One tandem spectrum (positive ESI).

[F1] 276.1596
    98.0607 2 [C5H8NO+]
    110.0601 2 [C6H8NO+]
    124.0754 1 [C7H10NO+]
    125.0605 2 [C7H9O2+]
    126.0555 2 [C6H8NO2+]
    136.0764 2 [C8H10NO+]
    152.0706 2 [C8H10NO2+]
    202.0855 2
    202.1241 1 [C13H16NO+ (loss of C3H6O2)]
    212.1430 2
    216.1384 3 [C14H18NO+ (loss of C2H4O2)]
    230.1174 2 [C14H16NO2+ (loss of C2H6O)]
    230.1552 1 [C15H20NO+ (loss of CH2O2)]
    231.1144 2
    232.1337 3 [C14H18NO2+ (loss of C2H4O)]
    258.1169 2
    258.1497 4 [C16H20NO2+ (loss of H2O)]
    259.1103 2
    276.1601 100 [C16H22NO3+ (precursor)]
Interpretation: Composition C16H22NO3+; not identified further. Eluted at 1.6 min.
Candidates for C16H21NO3 [M+H]+, with the chance of each: 28% Annotine, CC12CC34C5CCCN3CC=CC4(O)C1CC5OC2=O; 9% Annotinine, CC1CC23C4CCCN2CC2OC2C13C1CC4OC1=O; 6% CC1CC(=O)C23CCC(=O)N4CCCC42C(=O)CC3C1; 6% O=C1CC2=C(CCCN3CCC4=CCC(O)CC423)CO1; 3% CC1C=C2N3CCCC4C(=O)CC(C1=O)C24C(O)CC3 (in silico); 48% not listed

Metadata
Source given for the study: environmental samples
Acquired on: Q Exactive HF
Preparation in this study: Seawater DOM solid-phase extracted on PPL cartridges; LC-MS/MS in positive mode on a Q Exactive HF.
Setting: incubation experiment E3
Extract: PPL solid-phase extraction
Material: seawater dissolved organic matter
Method: LC-MS/MS positive mode, Q Exactive HF
Dataset: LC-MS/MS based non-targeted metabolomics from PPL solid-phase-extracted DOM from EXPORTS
